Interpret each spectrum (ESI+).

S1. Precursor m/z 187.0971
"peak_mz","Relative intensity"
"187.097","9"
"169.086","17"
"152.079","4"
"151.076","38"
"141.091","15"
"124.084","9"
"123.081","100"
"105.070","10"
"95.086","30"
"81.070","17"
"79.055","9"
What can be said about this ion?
Composition C9H15O4+; not identified further. Retention 104 s.

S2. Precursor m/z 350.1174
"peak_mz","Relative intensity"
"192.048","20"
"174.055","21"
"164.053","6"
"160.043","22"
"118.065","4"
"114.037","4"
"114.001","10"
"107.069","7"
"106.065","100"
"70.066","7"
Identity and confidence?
Assigned ions: 192.048 C10H10NOS+, 174.055 C10H8NO2+, 160.043 C6H10NO2S+, 114.001 C4H4NOS+, 106.065 C7H8N+, 70.066 C4H8N+. Neutral formula C16H19N3O4S ([M+H]+); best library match Ampicillin, SMILES CC1(C)SC2C(NC(=O)C(N)c3ccccc3)C(=O)N2C1C(=O)O. A positional isomer or stereoisomer could give the same spectrum. Retention 104 s.

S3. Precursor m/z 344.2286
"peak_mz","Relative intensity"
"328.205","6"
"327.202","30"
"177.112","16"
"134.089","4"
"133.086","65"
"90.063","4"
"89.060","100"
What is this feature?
Peaks explained: 327.202 C14H31O8+, 133.086 C6H13O3+, 89.060 C4H9O2+. C14H30O8, seen as [M+NH4]+; assigned to heptaethylene glycol, OCCOCCOCCOCCOCCOCCOCCO. Class: Organooxygen compounds. Retention 105 s.
Chance of each structure for C14H30O8 [M+NH4]+: heptaethylene glycol, OCCOCCOCCOCCOCCOCCOCCO, p=0.96; something else, p=0.04

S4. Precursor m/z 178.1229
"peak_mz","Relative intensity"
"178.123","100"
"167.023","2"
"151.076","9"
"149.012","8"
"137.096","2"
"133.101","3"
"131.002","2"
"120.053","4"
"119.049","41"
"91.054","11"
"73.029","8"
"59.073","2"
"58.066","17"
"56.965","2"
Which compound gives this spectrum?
Composition C11H16NO+; not identified further. Retention 107 s.
Chance of each structure for C11H16NO [M]+: (2-formylphenyl)methyl-trimethylazanium, C[N+](C)(C)Cc1ccccc1C=O, p=0.16; trimethyl(phenacyl)azanium, C[N+](C)(C)CC(=O)c1ccccc1, p=0.09; (3-formylphenyl)methyl-trimethylazanium, C[N+](C)(C)Cc1cccc(C=O)c1, p=0.06; something else, p=0.69

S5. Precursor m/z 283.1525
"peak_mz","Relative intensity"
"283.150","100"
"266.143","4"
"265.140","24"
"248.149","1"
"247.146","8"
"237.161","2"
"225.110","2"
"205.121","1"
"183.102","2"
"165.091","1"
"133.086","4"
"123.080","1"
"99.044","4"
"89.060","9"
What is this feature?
No confident match or formula. Retention 108 s.

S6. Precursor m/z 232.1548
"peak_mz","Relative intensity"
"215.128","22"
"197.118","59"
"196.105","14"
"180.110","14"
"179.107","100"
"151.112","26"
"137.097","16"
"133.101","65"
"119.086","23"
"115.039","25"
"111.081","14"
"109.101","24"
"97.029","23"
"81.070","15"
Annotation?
Fragment formulas: 179.107 C11H15O2+, 133.101 C10H13+. Composition C11H22NO4+; not identified further. Retention 112 s.

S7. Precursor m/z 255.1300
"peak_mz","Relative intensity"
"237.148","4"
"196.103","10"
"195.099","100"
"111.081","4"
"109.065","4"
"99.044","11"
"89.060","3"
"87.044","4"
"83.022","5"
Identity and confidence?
Unknown. Retention 118 s.

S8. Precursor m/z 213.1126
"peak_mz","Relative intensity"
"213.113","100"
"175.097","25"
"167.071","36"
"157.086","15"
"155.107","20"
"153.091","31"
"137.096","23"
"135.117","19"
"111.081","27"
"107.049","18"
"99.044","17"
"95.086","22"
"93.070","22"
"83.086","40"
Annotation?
Fragments: 167.071 C9H11O3+, 83.086 C6H11+. Composition C11H17O4+; not identified further. Retention 119 s.

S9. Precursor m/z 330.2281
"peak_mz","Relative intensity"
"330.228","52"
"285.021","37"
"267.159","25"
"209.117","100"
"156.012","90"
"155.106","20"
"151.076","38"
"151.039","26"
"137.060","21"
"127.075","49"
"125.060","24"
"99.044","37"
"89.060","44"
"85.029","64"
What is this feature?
Peaks explained: 151.076 C9H11O2+, 127.075 C7H11O2+, 99.044 C5H7O2+, 85.029 C4H5O2+. [M+H]+ of CAR 10:1;O, C17H31NO5 (rule-based lipid annotation). Retention 128 s.

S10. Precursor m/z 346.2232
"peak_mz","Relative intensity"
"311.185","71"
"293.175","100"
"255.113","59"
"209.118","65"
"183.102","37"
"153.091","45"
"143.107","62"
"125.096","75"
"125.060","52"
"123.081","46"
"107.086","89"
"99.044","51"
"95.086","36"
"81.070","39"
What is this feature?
C17H32NO6+; most likely C17H28O6 as [M+NH4]+. No structure assigned. Retention 141 s.

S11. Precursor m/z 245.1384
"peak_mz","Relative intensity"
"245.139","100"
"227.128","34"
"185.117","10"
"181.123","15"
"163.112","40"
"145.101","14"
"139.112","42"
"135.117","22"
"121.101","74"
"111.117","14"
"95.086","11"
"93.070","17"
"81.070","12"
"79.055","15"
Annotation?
C12H21O5+; most likely C12H20O5 as [M+H]+. No structure assigned. Retention 142 s.
Chance of each structure for C12H20O5 [M+H]+: Pandangolide 1a, CC1CCCCCC(O)C(=O)C(O)CC(=O)O1, p=0.09; 6-[5-(carboxymethyl)oxolan-2-yl]hexanoic acid, O=C(O)CCCCCC1CCC(CC(=O)O)O1, p=0.05; O=C(O)CCCCCCCC1OC(=O)CC1O, p=0.03; something else, p=0.83

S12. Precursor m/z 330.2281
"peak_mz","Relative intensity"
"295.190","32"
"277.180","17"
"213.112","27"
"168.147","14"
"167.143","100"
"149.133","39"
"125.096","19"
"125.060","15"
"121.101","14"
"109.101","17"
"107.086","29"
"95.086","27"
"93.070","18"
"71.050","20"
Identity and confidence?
Fragment formulas: 295.190 C17H27O4+, 167.143 C11H19O+, 149.133 C11H17+. C17H32NO5+; most likely C17H28O5 as [M+NH4]+. No structure assigned. Retention 150 s.

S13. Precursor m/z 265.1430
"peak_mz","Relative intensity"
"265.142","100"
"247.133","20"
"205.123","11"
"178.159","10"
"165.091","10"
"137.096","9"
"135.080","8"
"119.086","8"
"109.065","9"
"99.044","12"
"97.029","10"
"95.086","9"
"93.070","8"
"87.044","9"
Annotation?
No confident match or formula. Retention 153 s.

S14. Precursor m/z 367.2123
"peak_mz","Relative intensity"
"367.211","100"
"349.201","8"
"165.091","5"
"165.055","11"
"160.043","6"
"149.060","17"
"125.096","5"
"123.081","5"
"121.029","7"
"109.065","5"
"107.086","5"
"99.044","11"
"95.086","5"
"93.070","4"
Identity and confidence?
Peaks explained: 149.060 C9H9O2+, 99.044 C5H7O2+. Composition C20H31O6+; not identified further. Retention 154 s.

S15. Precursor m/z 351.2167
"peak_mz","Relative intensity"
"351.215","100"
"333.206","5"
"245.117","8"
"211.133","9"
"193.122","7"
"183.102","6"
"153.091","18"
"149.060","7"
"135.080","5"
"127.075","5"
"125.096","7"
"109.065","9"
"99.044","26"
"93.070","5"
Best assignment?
Fragments: 153.091 C9H13O2+, 99.044 C5H7O2+. Composition C20H31O5+; not identified further. Retention 157 s.

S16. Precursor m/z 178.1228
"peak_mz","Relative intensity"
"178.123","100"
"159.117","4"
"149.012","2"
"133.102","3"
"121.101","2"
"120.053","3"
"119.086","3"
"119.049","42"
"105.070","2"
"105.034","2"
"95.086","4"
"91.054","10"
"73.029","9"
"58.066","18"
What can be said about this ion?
Fragment formulas: 133.102 C10H13+, 119.086 C9H11+, 119.049 C8H7O+, 95.086 C7H11+, 91.054 C7H7+, 58.066 C3H8N+. Composition C11H16NO+; not identified further. Retention 159 s.
Chance of each structure for C11H16NO [M]+: (2-formylphenyl)methyl-trimethylazanium, C[N+](C)(C)Cc1ccccc1C=O, p=0.16; trimethyl(phenacyl)azanium, C[N+](C)(C)CC(=O)c1ccccc1, p=0.09; (3-formylphenyl)methyl-trimethylazanium, C[N+](C)(C)Cc1cccc(C=O)c1, p=0.06; something else, p=0.69

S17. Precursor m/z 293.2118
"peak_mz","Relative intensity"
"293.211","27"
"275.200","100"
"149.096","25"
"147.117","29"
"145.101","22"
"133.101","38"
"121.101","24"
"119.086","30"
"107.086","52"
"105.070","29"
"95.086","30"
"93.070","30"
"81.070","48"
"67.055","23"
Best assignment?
Fragment formulas: 275.200 C18H27O2+, 107.086 C8H11+. Composition C18H29O3+; not identified further. Retention 170 s.

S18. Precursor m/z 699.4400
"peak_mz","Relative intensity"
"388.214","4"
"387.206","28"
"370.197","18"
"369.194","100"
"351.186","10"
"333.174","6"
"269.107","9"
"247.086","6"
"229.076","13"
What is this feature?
No confident match or formula. Retention 179 s.

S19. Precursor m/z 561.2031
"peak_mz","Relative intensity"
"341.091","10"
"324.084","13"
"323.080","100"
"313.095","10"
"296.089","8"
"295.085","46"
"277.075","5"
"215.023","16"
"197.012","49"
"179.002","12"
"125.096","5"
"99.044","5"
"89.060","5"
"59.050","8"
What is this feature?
Not annotated. Retention 180 s.

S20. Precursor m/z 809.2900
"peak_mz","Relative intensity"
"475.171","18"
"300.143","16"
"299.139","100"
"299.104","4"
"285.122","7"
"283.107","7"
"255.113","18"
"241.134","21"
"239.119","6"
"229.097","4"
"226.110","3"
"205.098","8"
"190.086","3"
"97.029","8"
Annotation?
Unknown. Retention 181 s.

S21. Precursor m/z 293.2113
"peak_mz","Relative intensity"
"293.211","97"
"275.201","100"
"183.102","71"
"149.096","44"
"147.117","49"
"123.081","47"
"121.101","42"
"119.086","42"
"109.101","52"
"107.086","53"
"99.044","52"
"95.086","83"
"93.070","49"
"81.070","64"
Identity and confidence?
Main product ions: 275.201 C18H27O2+, 183.102 C10H15O3+, 95.086 C7H11+. Composition C18H29O3+; not identified further. Retention 182 s.

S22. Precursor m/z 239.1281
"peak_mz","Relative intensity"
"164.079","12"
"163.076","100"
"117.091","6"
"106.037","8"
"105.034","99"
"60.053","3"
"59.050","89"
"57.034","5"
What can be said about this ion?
C13H19O4+; most likely C13H18O4 as [M+H]+. No structure assigned. Class: Benzene and substituted derivatives. Retention 182 s.
Chance of each structure for C13H18O4 [M+H]+: 1-(1-hydroxypropan-2-yloxy)propan-2-yl benzoate, CC(CO)OCC(C)OC(=O)c1ccccc1, p=0.05; 3-(3-hydroxypropoxy)propyl benzoate, O=C(OCCCOCCCO)c1ccccc1, p=0.04; 1-(2-hydroxypropoxy)propan-2-yl benzoate, CC(O)COCC(C)OC(=O)c1ccccc1, p=0.03; something else, p=0.88

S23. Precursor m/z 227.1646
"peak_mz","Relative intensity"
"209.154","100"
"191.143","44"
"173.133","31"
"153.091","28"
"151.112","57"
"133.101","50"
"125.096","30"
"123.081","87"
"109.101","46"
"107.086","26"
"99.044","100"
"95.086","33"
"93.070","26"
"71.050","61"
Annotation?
C13H23O3+; most likely C13H22O3 as [M+H]+. No structure assigned. Retention 187 s.
Chance of each structure for C13H22O3 [M+H]+: 6,6-dimethyl-2,5,10-undecanetrione, CC(=O)CCCC(C)(C)C(=O)CCC(C)=O, p=0.17; something else, p=0.83

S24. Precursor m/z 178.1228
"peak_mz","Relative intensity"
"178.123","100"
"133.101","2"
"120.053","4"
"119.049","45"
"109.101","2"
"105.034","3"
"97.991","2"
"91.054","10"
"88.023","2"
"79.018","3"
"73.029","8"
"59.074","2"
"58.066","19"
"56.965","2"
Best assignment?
Peaks explained: 119.049 C8H7O+, 91.054 C7H7+, 58.066 C3H8N+. Composition C11H16NO+; not identified further. Retention 189 s.
Chance of each structure for C11H16NO [M]+: (2-formylphenyl)methyl-trimethylazanium, C[N+](C)(C)Cc1ccccc1C=O, p=0.16; trimethyl(phenacyl)azanium, C[N+](C)(C)CC(=O)c1ccccc1, p=0.09; (3-formylphenyl)methyl-trimethylazanium, C[N+](C)(C)Cc1cccc(C=O)c1, p=0.06; something else, p=0.69

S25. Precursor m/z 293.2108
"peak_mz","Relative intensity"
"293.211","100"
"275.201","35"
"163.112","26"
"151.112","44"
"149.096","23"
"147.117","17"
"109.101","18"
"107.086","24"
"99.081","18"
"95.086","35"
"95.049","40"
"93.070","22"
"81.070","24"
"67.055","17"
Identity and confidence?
Assigned ions: 275.201 C18H27O2+, 163.112 C11H15O+, 151.112 C10H15O+, 95.086 C7H11+, 95.049 C6H7O+, 81.070 C6H9+. Composition C18H29O3+; not identified further. Retention 192 s.

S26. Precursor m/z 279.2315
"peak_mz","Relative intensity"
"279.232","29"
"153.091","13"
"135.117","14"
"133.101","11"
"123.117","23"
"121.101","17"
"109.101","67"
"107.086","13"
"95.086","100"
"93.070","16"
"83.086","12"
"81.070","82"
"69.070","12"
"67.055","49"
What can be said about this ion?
Composition C18H31O2+; not identified further. Class: Fatty Acyls. Retention 195 s.

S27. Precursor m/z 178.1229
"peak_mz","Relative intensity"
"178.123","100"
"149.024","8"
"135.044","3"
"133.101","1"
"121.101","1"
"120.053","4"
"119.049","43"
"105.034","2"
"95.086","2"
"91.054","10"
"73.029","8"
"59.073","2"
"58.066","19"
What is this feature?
Composition C11H16NO+; not identified further. Retention 202 s.
Chance of each structure for C11H16NO [M]+: (3-formylphenyl)methyl-trimethylazanium, C[N+](C)(C)Cc1cccc(C=O)c1, p=0.34; (2-formylphenyl)methyl-trimethylazanium, C[N+](C)(C)Cc1ccccc1C=O, p=0.27; trimethyl(phenacyl)azanium, C[N+](C)(C)CC(=O)c1ccccc1, p=0.16; (4-formylphenyl)methyl-trimethylazanium, C[N+](C)(C)Cc1ccc(C=O)cc1, p=0.04; something else, p=0.19

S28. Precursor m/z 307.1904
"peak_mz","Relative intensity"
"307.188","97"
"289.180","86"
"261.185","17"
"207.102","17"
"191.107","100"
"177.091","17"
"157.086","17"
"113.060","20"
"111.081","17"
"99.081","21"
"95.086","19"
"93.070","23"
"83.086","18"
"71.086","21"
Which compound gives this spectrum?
No annotation. Retention 205 s.

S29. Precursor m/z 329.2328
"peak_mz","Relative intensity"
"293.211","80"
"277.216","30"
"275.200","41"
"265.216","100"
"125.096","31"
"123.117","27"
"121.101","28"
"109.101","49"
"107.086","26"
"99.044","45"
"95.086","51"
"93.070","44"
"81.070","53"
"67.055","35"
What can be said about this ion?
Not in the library, but it fragments like Nephromopsic acid (CCCCCCCCCCCCCC1OC(=O)C(C)C1C(=O)O) offset by +1.9793 = +O -CH2. That gives C18H32O5 ([M+H]+). The scaffold is a hypothesis. Retention 208 s.

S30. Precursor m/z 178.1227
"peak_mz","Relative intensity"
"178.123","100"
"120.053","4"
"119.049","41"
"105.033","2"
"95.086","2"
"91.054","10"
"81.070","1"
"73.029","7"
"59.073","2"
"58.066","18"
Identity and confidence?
Peaks explained: 119.049 C8H7O+, 91.054 C7H7+, 58.066 C3H8N+. Composition C11H16NO+; not identified further. Retention 214 s.
Chance of each structure for C11H16NO [M]+: (2-formylphenyl)methyl-trimethylazanium, C[N+](C)(C)Cc1ccccc1C=O, p=0.16; trimethyl(phenacyl)azanium, C[N+](C)(C)CC(=O)c1ccccc1, p=0.09; (3-formylphenyl)methyl-trimethylazanium, C[N+](C)(C)Cc1cccc(C=O)c1, p=0.06; something else, p=0.69

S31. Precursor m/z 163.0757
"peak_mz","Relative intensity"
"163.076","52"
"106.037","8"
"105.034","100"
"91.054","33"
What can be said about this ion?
Composition C10H11O2+; not identified further. Retention 216 s.
Chance of each structure: Allyl benzoate, C=CCOC(=O)c1ccccc1 as [M+H]+, p=0.38; Benzoylacetone, CC(=O)CC(=O)c1ccccc1 as [M+H]+, p=0.11; 3-hydroxypropyl benzoate, O=C(OCCCO)c1ccccc1 as [M+H-H2O]+, p=0.06; something else, p=0.45

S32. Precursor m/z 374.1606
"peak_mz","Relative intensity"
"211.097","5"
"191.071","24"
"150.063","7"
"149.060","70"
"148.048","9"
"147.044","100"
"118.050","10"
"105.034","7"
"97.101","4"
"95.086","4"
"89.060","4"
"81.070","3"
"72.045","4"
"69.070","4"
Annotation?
Main product ions: 191.071 C11H11O3+, 149.060 C9H9O2+, 147.044 C9H7O2+. C20H24NO6+; most likely C20H20O6 as [M+NH4]+. No structure assigned. Retention 217 s.

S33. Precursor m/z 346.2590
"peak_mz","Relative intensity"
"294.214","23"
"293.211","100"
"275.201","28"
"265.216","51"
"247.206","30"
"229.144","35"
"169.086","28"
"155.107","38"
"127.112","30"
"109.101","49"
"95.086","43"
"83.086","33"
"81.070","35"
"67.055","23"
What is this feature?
C18H36NO5+; most likely C18H32O5 as [M+NH4]+. No structure assigned. Retention 217 s.

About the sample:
Sample origin: Homo sapiens
Acquired on: Q Exactive
Method: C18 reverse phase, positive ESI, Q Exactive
Time: day 4
Material: feces
Extract: ethanol-water (9:1)
Tags: SEED, untargeted metabolomics, fecal
Accession: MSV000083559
